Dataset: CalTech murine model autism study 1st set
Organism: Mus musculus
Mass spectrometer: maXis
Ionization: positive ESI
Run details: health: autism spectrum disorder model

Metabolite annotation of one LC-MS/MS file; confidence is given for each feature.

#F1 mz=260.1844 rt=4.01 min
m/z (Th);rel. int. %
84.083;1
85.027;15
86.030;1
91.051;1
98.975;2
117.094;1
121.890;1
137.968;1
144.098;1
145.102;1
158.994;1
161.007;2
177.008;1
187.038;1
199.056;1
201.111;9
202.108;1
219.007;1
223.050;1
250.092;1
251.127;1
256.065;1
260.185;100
Ion formula C13H26NO4+; adduct and structure open. Likely class: Fatty Acyls. (p = 0.96).
Annotated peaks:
- 85.027 C4H5O2+
- 201.111 C10H17O4+ (loss of C3H9N)
- 202.108 C9H16NO4+ (loss of C4H10)
- 260.185 C13H26NO4+ (precursor)

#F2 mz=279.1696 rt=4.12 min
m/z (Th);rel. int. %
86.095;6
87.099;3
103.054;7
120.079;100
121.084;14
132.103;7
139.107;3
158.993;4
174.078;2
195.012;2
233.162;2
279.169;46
C15H22N2O3, [M+H]+: H-Phe-Leu-OH or an isomer (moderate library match). C(C(C)C)C(NC(=O)C(N)Cc1ccccc1)C(=O)O Alternative with the same formula: Phenylalanylisoleucine (CCC(C)C(NC(=O)C(N)Cc1ccccc1)C(=O)O).
Annotated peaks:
- 86.095 C5H12N+
- 103.054 C8H7+
- 120.079 C8H10N+
- 233.162 C14H21N2O+ (loss of CH2O2)
- 279.169 C15H23N2O3+ (precursor)

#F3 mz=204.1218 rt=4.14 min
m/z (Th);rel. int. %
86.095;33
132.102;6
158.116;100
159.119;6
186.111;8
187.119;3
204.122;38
Ion formula C9H18NO4+; adduct and structure open. Likely class: Carboxylic acids and derivatives. (p = 0.92).
Annotated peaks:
- 86.095 C5H12N+
- 132.102 C6H14NO2+ (loss of C3H4O2)
- 158.116 C8H16NO2+ (loss of CH2O2)
- 186.111 C9H16NO3+ (loss of H2O)
- 204.122 C9H18NO4+ (precursor)

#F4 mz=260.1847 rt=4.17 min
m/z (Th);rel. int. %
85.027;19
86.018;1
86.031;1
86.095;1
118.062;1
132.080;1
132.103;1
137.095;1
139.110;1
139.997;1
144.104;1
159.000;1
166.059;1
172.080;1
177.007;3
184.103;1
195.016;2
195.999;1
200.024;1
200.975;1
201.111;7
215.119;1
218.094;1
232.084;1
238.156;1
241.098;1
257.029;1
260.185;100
Ion formula C13H26NO4+; adduct and structure open. Likely class: Fatty Acyls. (p = 0.97).
Annotated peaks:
- 85.027 C4H5O2+
- 132.080 C9H10N+
- 139.110 C9H15O+
- 201.111 C10H17O4+ (loss of C3H9N)
- 260.185 C13H26NO4+ (precursor)

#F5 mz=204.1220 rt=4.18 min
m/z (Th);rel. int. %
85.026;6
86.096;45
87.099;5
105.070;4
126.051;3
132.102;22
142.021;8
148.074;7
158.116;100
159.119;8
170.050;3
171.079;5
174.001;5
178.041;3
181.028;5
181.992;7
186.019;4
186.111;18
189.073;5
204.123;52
Ion formula C9H18NO4+; adduct and structure open. (p = 0.92).
Annotated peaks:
- 86.096 C5H12N+
- 105.070 C8H9+ (loss of CH9NO4)
- 132.102 C6H14NO2+ (loss of C3H4O2)
- 158.116 C8H16NO2+ (loss of CH2O2)
- 186.111 C9H16NO3+ (loss of H2O)
- 204.123 C9H18NO4+ (precursor)

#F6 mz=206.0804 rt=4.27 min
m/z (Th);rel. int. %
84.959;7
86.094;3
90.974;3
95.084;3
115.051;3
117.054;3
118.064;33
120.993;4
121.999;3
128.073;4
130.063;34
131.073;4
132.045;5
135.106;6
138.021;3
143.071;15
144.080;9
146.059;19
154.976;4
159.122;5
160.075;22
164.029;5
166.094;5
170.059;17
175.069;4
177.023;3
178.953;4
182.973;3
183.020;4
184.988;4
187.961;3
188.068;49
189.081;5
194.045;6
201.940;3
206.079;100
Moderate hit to Indolelactic acid, O=C(O)C(O)Cc1c[nH]c2ccccc12; C11H11NO3 as [M+H]+. The formula is firmer than the structure. (Organoheterocyclic compounds > Indoles and derivatives).
Annotated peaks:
- 117.054 C5H9O3+ (loss of C6H3N)
- 118.064 C8H8N+ (loss of C3H4O3)
- 130.063 C9H8N+ (loss of C2H4O3)
- 144.080 C10H10N+ (loss of CH2O3)
- 146.059 C9H8NO+ (loss of C2H4O2)
- 160.075 C10H10NO+ (loss of CH2O2)
- 170.059 C11H8NO+ (loss of 2 H2O)
- 188.068 C11H10NO2+ (loss of H2O)
- 206.079 C11H12NO3+ (precursor)

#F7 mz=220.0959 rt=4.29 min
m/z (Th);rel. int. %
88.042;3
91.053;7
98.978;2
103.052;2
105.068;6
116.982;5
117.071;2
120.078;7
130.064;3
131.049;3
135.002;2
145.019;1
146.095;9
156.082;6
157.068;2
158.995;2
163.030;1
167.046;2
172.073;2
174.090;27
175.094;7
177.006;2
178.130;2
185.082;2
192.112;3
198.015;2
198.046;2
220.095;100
Ion formula C12H14NO3+; adduct and structure open. (p = 0.99).
Annotated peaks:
- 91.053 C7H7+
- 105.068 C8H9+
- 130.064 C9H8N+ (loss of C3H6O3)
- 131.049 C9H7O+ (loss of C3H7NO2)
- 146.095 C10H12N+ (loss of C2H2O3)
- 174.090 C11H12NO+ (loss of CH2O2)
- 220.095 C12H14NO3+ (precursor)

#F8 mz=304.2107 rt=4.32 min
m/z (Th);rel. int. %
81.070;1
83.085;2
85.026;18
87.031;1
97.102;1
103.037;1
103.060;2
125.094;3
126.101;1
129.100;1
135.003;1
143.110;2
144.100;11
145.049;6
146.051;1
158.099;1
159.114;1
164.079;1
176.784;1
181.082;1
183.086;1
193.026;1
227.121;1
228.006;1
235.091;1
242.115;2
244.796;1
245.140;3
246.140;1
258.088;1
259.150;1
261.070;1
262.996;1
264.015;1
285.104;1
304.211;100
Level 3: CAR 8:0;O | C15H29NO5 | [M+H]+.
Annotated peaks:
- 81.070 C6H9+
- 83.085 C6H11+
- 85.026 C4H5O2+
- 103.037 C4H7O3+
- 125.094 C8H13O+
- 144.100 C7H14NO2+
- 145.049 C6H9O4+
- 259.150 C13H23O5+ (loss of C2H7N)
- 304.211 C15H30NO5+ (precursor)
